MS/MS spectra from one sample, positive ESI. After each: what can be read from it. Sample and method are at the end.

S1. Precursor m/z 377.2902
93.0704 5 C7H9+
95.0858 4 C7H11+
97.0652 4
107.0856 13 C8H11+
109.1015 12 C8H13+
135.1169 88 C10H15+
136.1204 10
153.1276 100 C10H17O+
154.1311 10
171.1382 10 C10H19O2+
ID: Ion formula C20H41O6+; adduct and structure open. Eluted at 0.8 min.
Candidates for C10H20O3 [2M+H]+, with the chance of each: p-Menthane-1,2,8-triol, CC(C)(O)C1CCC(C)(O)C(O)C1: 0.17; Mullilam diol, CC(C)C1(O)CCC(C)(O)C(O)C1: 0.07; 4-(2-hydroxypropan-2-yl)-1-methylcyclohexane-1,3-diol, CC1(O)CCC(C(C)(C)O)C(O)C1: 0.03; something else: 0.73

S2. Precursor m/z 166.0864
91.0547 7 C7H7+ (loss of C2H5NO2)
93.0704 6 C7H9+ (loss of C2H3NO2)
94.0291 20
95.0493 5 C6H7O+ (loss of C3H5NO)
103.0542 69 C8H7+ (loss of CH5NO2)
105.0448 12
120.0807 100 C8H10N+ (loss of CH2O2)
121.0844 7
122.0236 12
140.0343 19
ID: Tentative: Phenylalanine (C9H11NO2, [M+H]+), C(N)(Cc1ccccc1)C(=O)O, or a close isomer. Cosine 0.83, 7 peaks. Eluted at 0.5 min.

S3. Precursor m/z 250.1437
70.0649 18 C4H8N+
95.0520 4
107.0499 4
111.0434 6 C6H7O2+
116.0709 19 C5H10NO2+
120.0794 5
123.0433 13 C7H7O2+
139.0390 100 C7H7O3+
179.9975 4
241.9942 5
ID: Ion formula C14H20NO3+; adduct and structure open. Eluted at 0.5 min.

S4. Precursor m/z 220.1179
90.0556 31 C3H8NO2+
95.0490 36 C6H7O+
96.0810 16 C6H10N+
98.0236 41 C4H4NO2+
124.0758 100 C7H10NO+ (loss of C2H8O4)
130.0656 14
132.0444 18
142.0855 34 C7H12NO2+ (loss of C2H6O3)
184.0970 25 C9H14NO3+ (loss of 2 H2O)
202.1082 21 C9H16NO4+ (loss of H2O)
ID: [M+H]+ of C9H17NO5. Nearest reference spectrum pantothenic acid, OC(C(=O)NCCC(=O)O)C(C)(C)CO; the fit is partial, so an isomer is as likely. Compound class: Organic oxygen compounds > Organooxygen compounds. Eluted at 0.6 min.

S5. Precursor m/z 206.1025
74.0242 20 C2H4NO2+
81.0698 19 C6H9+
85.0289 16 C4H5O2+
87.0806 29 C5H11O+
96.0808 48 C6H10N+
114.0919 22 C6H12NO+ (loss of C2H4O4)
124.0755 100 C7H10NO+ (loss of CH6O4)
125.0602 22 C7H9O2+ (loss of CH7NO3)
142.0865 82 C7H12NO2+ (loss of CH2O2 + H2O)
160.0965 21 C7H14NO3+ (loss of CH2O2)
ID: C8H16NO5+; most likely C8H15NO5 as [M+H]+. No structure assigned. Likely class: Carboxylic acids and derivatives. Eluted at 0.4 min.
Candidates for C8H15NO5 [M+H]+, with the chance of each: 2-amino-3-hydroxyoctanedioic acid, NC(C(=O)O)C(O)CCCCC(=O)O: 0.18; 2-amino-4-(3-hydroxypropyl)pentanedioic acid, NC(CC(CCCO)C(=O)O)C(=O)O: 0.10; something else: 0.72

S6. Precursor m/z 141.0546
71.0130 6 C3H3O2+ (loss of C4H6O)
97.0283 9 C5H5O2+ (loss of C2H4O)
98.0361 3
126.0314 100 C6H6O3+•
127.0347 10
141.0544 22 C7H9O3+ precursor
ID: C7H9O3+; most likely C7H8O3 as [M+H]+. No structure assigned. Likely class: Pyrans. Eluted at 1.1 min.
Candidates for C7H8O3 [M+H]+, with the chance of each: Ethyl maltol, CCc1occc(=O)c1O: 0.47; 3-Methoxy-2-methyl-4H-pyran-4-one, COc1c(C)occc1=O: 0.14; 3-ethyl-5-hydroxypyran-4-one, CCc1cocc(O)c1=O: 0.10; something else: 0.29

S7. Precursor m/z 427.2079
105.0337 6 C7H5O+
117.0345 2
145.0285 23 C9H5O2+
146.0312 3
149.0604 2
154.0503 2
177.0548 100 C10H9O3+
178.0579 13
248.1298 3
ID: C20H31N2O8+; most likely C20H30N2O8 as [M+H]+. No structure assigned. Likely class: Cinnamic acids and derivatives. Eluted at 0.8 min.
Candidates for C20H30N2O8 [M+H]+, with the chance of each: COc1cc(C=CC(=O)NCCCCNCC(=O)C(O)C(O)C(O)CO)ccc1O (in silico): 0.21; something else: 0.79

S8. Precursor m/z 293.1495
105.0339 100 C7H5O+
137.0601 22 C8H9O2+
152.0728 13
153.0551 15 C8H9O3+
164.0704 86 C9H10NO2+
177.0534 27
194.0798 14
206.0808 32 C11H12NO3+ (loss of C4H9NO)
222.0759 34 C11H12NO4+ (loss of C4H9N)
276.1239 21 C15H18NO4+ (loss of NH3)
ID: Best ion formula, uncertain: C15H21N2O4+. Eluted at 1.2 min.

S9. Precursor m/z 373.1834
151.0378 5
177.0524 5
193.1184 9
195.1354 33 C10H20NaO2+
201.0375 40 C6H10NaO6+
202.0438 7
203.0534 36 C6H12NaO6+
215.1374 5
371.1717 6
373.1826 100 C16H30NaO8+ precursor
ID: C16H30NaO8+; most likely C16H30O8 as [M+Na]+. No structure assigned. Likely class: Fatty Acyls. Eluted at 2.2 min.

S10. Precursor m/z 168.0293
66.0349 5
78.0346 7 C5H4N+ (loss of C2H2O4)
94.0290 80 C5H4NO+ (loss of C2H2O3)
95.0134 3
95.0316 4
112.0396 3 C5H6NO2+ (loss of C2O2)
122.0236 61 C6H4NO2+ (loss of CH2O2)
140.0342 100 C6H6NO3+ (loss of CO)
141.0372 6
168.0304 6 C7H6NO4+ precursor
ID: [M+H]+, C7H5NO4, O=C(O)c1cccc(C(=O)O)n1, 2,6-Pyridinedicarboxylic acid [level 2]. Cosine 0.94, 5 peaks. Eluted at 0.4 min.

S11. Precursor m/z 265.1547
89.0389 2 C7H5+
117.0334 20 C8H5O+
134.0362 3
145.0283 85 C9H5O2+
146.0318 7
149.0597 19 C9H9O2+ (*C=Cc1ccc(O)c(OC)c1)
177.0547 100 C10H9O3+ feruloyl acylium
178.0582 10
ID: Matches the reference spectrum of Feruloylputrescine. Formula C14H20N2O3, ion [M+H]+, structure COc1cc(C=CC(=O)NCCCCN)ccc1O. (Phenylpropanoids and polyketides / Cinnamic acids and derivatives). Eluted at 1.7 min.

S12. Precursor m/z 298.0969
105.0341 13 C7H5O+
136.0618 100 C5H6N5+ protonated adenine
137.0637 6
164.0927 17 C7H10N5+
ID: C11H15N5O3S, seen as [M+H]+; assigned to 5'-methylthioadenosine, CSCC1OC(n2cnc3c(N)ncnc32)C(O)C1O. Eluted at 1.0 min.
Candidates for C11H15N5O3S [M+H]+, with the chance of each: 5'-methylthioadenosine, CSCC1OC(n2cnc3c(N)ncnc32)C(O)C1O: 0.91; something else: 0.09

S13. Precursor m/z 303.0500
115.0543 11 C9H7+
135.1150 6
143.0493 8 C10H7O+
161.0591 8
171.0483 49
172.0532 7
241.0494 9 C14H9O4+ (loss of CH2O3)
285.0392 100 C15H9O6+ (loss of H2O)
286.0436 12
303.0465 6 C15H11O7+ precursor
ID: Ion formula C15H11O7+; adduct and structure open. Eluted at 0.9 min.

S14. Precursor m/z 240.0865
121.0286 37 C7H5O2+
121.0655 30 C8H9O+
139.0387 95 C7H7O3+
149.0589 31 C9H9O2+ (loss of C2H5NO3)
151.0395 22 C8H7O3+ (loss of C3H7NO2)
153.0544 79 C8H9O3+ (loss of C3H5NO2)
163.0394 100 C9H7O3+ (loss of C2H7NO2)
177.0542 77 C10H9O3+ (loss of CH5NO2)
194.0809 23 C10H12NO3+ (loss of CH2O2)
205.0504 24 C11H9O4+ (loss of H2O + NH3)
ID: Ion formula C11H14NO5+; adduct and structure open. Eluted at 0.5 min.

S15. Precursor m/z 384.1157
136.0622 13 C5H6N5+ protonated adenine
148.0618 2 C6H6N5+
162.0771 22
188.0568 14 C8H6N5O+
192.0517 17 C7H6N5O2+
206.0672 11 C8H8N5O2+
234.0618 15
252.0729 100 C9H10N5O4+ (*n1cnc2c(NC(CC(=O)O)C(=O)O)ncnc21)
253.0752 10
384.1159 3 C14H18N5O8+ precursor
ID: [M+H]+ of S-N6-succinyladenosine (C14H17N5O8); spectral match. O=C(O)CC(Nc1ncnc2c1ncn2C1OC(CO)C(O)C1O)C(=O)O A positional isomer or stereoisomer could give the same spectrum. Compound class: Nucleosides, nucleotides, and analogues / Purine nucleosides. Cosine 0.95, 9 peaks. Eluted at 0.6 min.

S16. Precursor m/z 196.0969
108.0442 8 C6H6NO+ (loss of C4H8O2)
123.0440 100 C7H7O2+ (loss of C3H7NO)
133.0647 8 C9H9O+ (loss of CH5NO2)
139.0391 83 C7H7O3+ (loss of C3H7N)
150.0307 9
151.0384 14 C8H7O3+ (loss of C2H7N)
151.0755 25 C9H11O2+ (loss of CH3NO)
153.0547 10 C8H9O3+ (loss of C2H5N)
161.0595 9 C10H9O2+ (loss of H2O + NH3)
179.0702 61 C10H11O3+ (loss of NH3)
ID: Ion formula C10H14NO3+; adduct and structure open. Eluted at 0.6 min.

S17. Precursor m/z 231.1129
130.0649 20 C9H8N+ indolylmethyl (quinolinium)
143.0730 47 C10H9N+•
144.0790 12
146.0596 9 C9H8NO+ (loss of C4H7NO)
154.0648 13 C11H8N+ (loss of C2H7NO2)
156.0806 13 C11H10N+ (loss of C2H5NO2)
157.0879 13 C11H11N+•
158.0964 100 C11H12N+ (loss of C2H3NO2)
159.0990 9
168.0807 32 C12H10N+ (loss of CH5NO2)
ID: [M+H]+, C13H14N2O2, O=C(O)C1Cc2c([nH]c3ccccc23)C(C)N1, Tetrahydroharman-3-carboxylic acid [level 2]. Eluted at 1.8 min.

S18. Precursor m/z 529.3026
145.0283 4 C9H5O2+
177.0547 100 C10H9O3+
178.0580 12
248.1283 10 C14H18NO3+
265.1546 87 C14H21N2O3+
266.1575 15
ID: Ion formula C28H41N4O6+; adduct and structure open. Likely class: Cinnamic acids and derivatives. Eluted at 1.8 min.

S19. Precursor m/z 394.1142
98.9746 5
120.0789 8
124.0392 53 C6H6NO2+
127.0388 53 C6H7O3+
151.0395 10 C8H7O3+
237.0297 6
245.0818 16 C14H13O4+
250.0692 6
268.0819 100 C12H14NO6+
269.0867 8
ID: C18H20NO9+; most likely C18H19NO9 as [M+H]+. No structure assigned. Eluted at 1.6 min.
Candidates for C18H19NO9 [M+H]+, with the chance of each: Cc1occc(=O)c1OC1OC(COC(=O)c2cccnc2)C(O)C(O)C1O (in silico): 0.23; something else: 0.77

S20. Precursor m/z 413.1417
120.0656 3 C4H10NO3+
136.0618 100 C5H6N5+
137.0629 6
162.0413 55 C6H4N5O+
163.0424 4
177.0537 9
227.1244 6
230.1386 3
281.0992 30 C10H13N6O4+
282.1005 5
ID: Tentative: N6-Threonylcarbamoyladenosine (C15H20N6O8, [M+H]+), OCC1OC(n2cnc3c(NC(=O)NC(C(=O)O)C(C)O)ncnc32)C(O)C1O, or a close isomer. Compound class: Purine nucleosides. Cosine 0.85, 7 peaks. Eluted at 2.3 min.

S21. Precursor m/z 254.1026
70.0659 4
111.0441 4 C6H7O2+
116.0707 25 C5H10NO2+
120.0804 2
139.0387 100 C7H7O3+
140.0419 7
149.0604 2
153.0548 26 C8H9O3+
195.1136 3
ID: C12H16NO5+; most likely C12H15NO5 as [M+H]+. No structure assigned. Likely class: Carboxylic acids and derivatives. Eluted at 0.4 min.

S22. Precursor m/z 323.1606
117.0323 9
145.0282 56 C9H5O2+
147.0420 5
148.0474 3
149.0594 10 C9H9O2+
163.0366 3
171.0452 3
177.0544 100 C10H9O3+
178.0568 6
213.1204 4
ID: C16H23N2O5+; most likely C16H22N2O5 as [M+H]+. No structure assigned. Likely class: Cinnamic acids and derivatives. Eluted at 1.5 min.
Candidates for C16H22N2O5 [M+H]+, with the chance of each: Feruloyl lysine, COc1cc(C=CC(=O)NCCCCC(N)C(=O)O)ccc1O (in silico): 0.12; COc1cc(C=CC(=O)NC(CCCCN)C(=O)O)ccc1O (in silico): 0.03; something else: 0.85

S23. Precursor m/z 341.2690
93.0697 8 C7H9+
95.0855 10 C7H11+
97.0657 8 C6H9O+
107.0860 27 C8H11+
109.1012 21 C8H13+
135.1166 93 C10H15+
136.1222 9
153.0531 11
153.1275 100 C10H17O+
154.1318 11
ID: Ion formula C20H37O4+; adduct and structure open. Eluted at 0.9 min.

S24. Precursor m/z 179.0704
95.0507 8
105.0723 7
107.0497 7 C7H7O+ (loss of C3H4O2)
111.0457 9
115.0533 21 C9H7+ (loss of CH2O2 + H2O)
123.0440 100 C7H7O2+ (loss of C3H4O)
137.0573 9
139.0390 92 C7H7O3+ (loss of C3H4)
140.0436 9
150.0307 14 C8H6O3+•
ID: Ion formula C10H11O3+; adduct and structure open. Eluted at 0.6 min.

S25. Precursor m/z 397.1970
117.0331 4 C8H5O+
145.0281 29 C9H5O2+
146.0325 3
149.0603 3 C9H9O2+
150.0910 6
167.1186 5
177.0547 100 C10H9O3+
178.0579 12
248.1269 5
343.1661 8
ID: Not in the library, but it fragments like Feruloylputrescine (COc1cc(C=CC(=O)NCCCCN)ccc1O) offset by +132.0423 = +C5H8O4. Formula C19H28N2O7, [M+H]+. The link is tentative. Eluted at 2.4 min.

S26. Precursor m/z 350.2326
208.1351 2
232.1360 2
234.1478 1
247.1581 2
274.1801 2 C17H24NO2+ (loss of C3H8O2)
302.2115 1 C19H28NO2+ (loss of CH4O2)
332.2219 12 C20H30NO3+ (loss of H2O)
333.2266 2
335.2084 1 C19H29NO4+•
350.2329 100 C20H32NO4+ precursor
ID: Ion formula C20H32NO4+; adduct and structure open. Eluted at 1.5 min.

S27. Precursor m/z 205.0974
115.0545 16 C9H7+ (loss of C2H6N2O2)
118.0652 94 C8H8N+ (*c1c[nH]c2ccccc12)
130.0650 19 C9H8N+ indolylmethyl (quinolinium)
132.0805 29 C9H10N+ (*Cc1c[nH]c2ccccc12)
142.0651 25 C10H8N+ (loss of CH5NO2)
143.0729 50 C10H9N+•
144.0803 46 C10H10N+ (loss of CH3NO2)
146.0601 100 C9H8NO+ (loss of C2H5NO)
159.0912 15 C10H11N2+ tryptophan immonium
170.0598 16 C11H8NO+ (loss of H2O + NH3)
ID: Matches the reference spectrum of Tryptophan. Formula C11H12N2O2, ion [M+H]+, structure O=C(O)C(N)Cc1c[nH]c2ccccc12. Compound class: Organoheterocyclic compounds / Indoles and derivatives. Eluted at 0.9 min.

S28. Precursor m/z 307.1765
114.1021 4 C5H12N3+
117.0329 7 C8H5O+
131.1298 5 C5H15N4+
137.0594 5 C8H9O2+
145.0276 37 C9H5O2+
146.0327 3
149.0604 6 C9H9O2+
177.0546 100 C10H9O3+
178.0584 8
307.1771 13 C15H23N4O3+ precursor
ID: Feruloyl agmatine, COc1cc(C=CC(=O)NCCCCNC(=N)N)ccc1O or a close isomer (C15H22N4O3, [M+H]+). Likely class: Cinnamic acids and derivatives. Eluted at 1.9 min.
Candidates for C15H22N4O3 [M+H]+, with the chance of each: Feruloyl agmatine, COc1cc(C=CC(=O)NCCCCNC(=N)N)ccc1O: 0.43; something else: 0.57

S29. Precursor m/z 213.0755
110.0364 4
125.0596 12 C7H9O2+ (loss of C3H4O3)
138.0307 15 C7H6O3+•
153.0545 100 C8H9O3+ (loss of C2H4O2)
154.0574 5
ID: C10H13O5+; most likely C10H12O5 as [M+H]+. No structure assigned. Eluted at 2.1 min.
Candidates for C10H12O5 [M+H]+, with the chance of each: Asperlin, CC(=O)OC1C=CC(=O)OC1C1OC1C: 0.36; (5-oxo-4,10-dioxatricyclo[5.2.1.02,6]decan-8-yl) acetate, CC(=O)OC1CC2OC1C1C(=O)OCC21: 0.04; CC(=O)OC1CC2OC(=O)CC2C1C=O: 0.03; something else: 0.57

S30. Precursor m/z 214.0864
98.9765 5
130.0641 7 C9H8N+ (loss of C4H4O2)
143.0750 5
144.0798 9
154.0652 35 C11H8N+ (loss of C2H4O2)
155.0697 14
167.0728 27 C12H9N+•
168.0810 100 C12H10N+ (loss of CH2O2)
169.0871 22
170.0931 8
ID: Ion formula C13H12NO2+; adduct and structure open. This ion alone may not settle the call. Eluted at 1.9 min.

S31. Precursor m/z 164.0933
94.0302 12
120.0428 32 C5H4N4+•
121.0490 19
122.0259 11
122.0579 18 C5H6N4+•
123.0670 11 C5H7N4+ (loss of C2H3N)
140.0339 16
149.0690 23 C6H7N5+•
162.0777 13
164.0933 100 C7H10N5+ precursor
ID: Ion formula C7H10N5+; adduct and structure open. Eluted at 0.4 min.

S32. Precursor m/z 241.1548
84.0833 4
85.0298 3
123.0437 7 C7H7O2+
128.1068 4 C7H14NO+
136.0764 8 C8H10NO+
139.0385 30 C7H7O3+
151.0388 9
153.0562 5
196.0960 9 C10H14NO3+ (loss of C2H7N)
241.1546 100 C12H21N2O3+ precursor
ID: Ion formula C12H21N2O3+; adduct and structure open. Eluted at 0.4 min.

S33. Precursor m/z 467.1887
105.0332 5 C7H5O+
162.0218 4
185.0405 4
216.1148 6
287.1252 14 C15H20NaO4+
295.0768 8
305.1361 100 C15H22NaO5+
306.1390 23
363.1643 5 C16H27O9+
467.1886 47 C21H32NaO10+ precursor
ID: C21H32NaO10+; most likely C21H32O10 as [M+Na]+. No structure assigned. Eluted at 1.5 min.

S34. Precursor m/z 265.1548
89.0387 3 C7H5+
117.0336 26 C8H5O+
118.0372 3
134.0366 4
145.0283 100 C9H5O2+
146.0316 8
149.0599 25 C9H9O2+ (*C=Cc1ccc(O)c(OC)c1)
150.0636 2
177.0547 100 C10H9O3+ feruloyl acylium
178.0580 9
ID: Level 2: Feruloylputrescine | C14H20N2O3 | [M+H]+ | COc1cc(C=CC(=O)NCCCCN)ccc1O. Compound class: Cinnamic acids and derivatives. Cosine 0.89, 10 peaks. Eluted at 1.0 min.

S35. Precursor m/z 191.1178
115.0549 15 C9H7+ (loss of C2H8N2O)
117.0568 10
132.0804 23 C9H10N+ (loss of C2H5NO)
133.0534 9
142.0651 7 C10H8N+ (loss of CH7NO)
143.0708 6
148.0760 17
159.0683 9
160.0755 100 C10H10NO+ (loss of CH5N)
161.0794 8
ID: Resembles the [M+H]+ spectrum of N-Acetylserotonin (CC(=O)NCCc1c[nH]c2ccc(O)cc12, m/z 219.1128); the precursor differs by -CO. So [M+H]+ of C11H14N2O. The link is tentative. Eluted at 0.5 min.

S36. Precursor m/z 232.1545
85.0285 100 C4H5O2+
86.0938 3
144.1021 13 C7H14NO2+ (loss of C4H8O2)
150.0551 4
173.0807 11 C8H13O4+ (loss of C3H9N)
232.1508 11
ID: CAR 4:0, C11H21NO4, [M+H]+; acylcarnitine by its class-specific fragments. Eluted at 0.7 min.

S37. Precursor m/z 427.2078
145.0277 17 C9H5O2+
150.0916 2
167.1182 3
177.0547 100 C10H9O3+
178.0573 10
198.1129 2
248.1287 4
343.1642 13 C19H23N2O4+ (loss of CH8O4)
344.1705 3
373.1760 3
ID: C20H31N2O8+; most likely C20H30N2O8 as [M+H]+. No structure assigned. Eluted at 1.8 min.
Candidates for C20H30N2O8 [M+H]+, with the chance of each: COc1cc(C=CC(=O)NCCCCNCC(=O)C(O)C(O)C(O)CO)ccc1O (in silico): 0.21; something else: 0.79

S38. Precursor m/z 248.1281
117.0334 22 C8H5O+
134.0394 3
145.0273 67
146.0317 8
149.0593 18 C9H9O2+ (loss of C5H9NO)
177.0547 100 C10H9O3+ (loss of C4H9N)
178.0580 9
217.0128 10
232.0303 4
248.1260 6 C14H18NO3+ precursor
ID: Ion formula C14H18NO3+; adduct and structure open. This ion alone may not settle the call. Eluted at 1.8 min.

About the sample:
Source given for the study: food metagenome
MS platform: maXis
Extract: ethanol
Method: dilution 1x
Material: mold of outer skin of polluted orange
Study: GFOP - Food - Plate16 fruit/veg
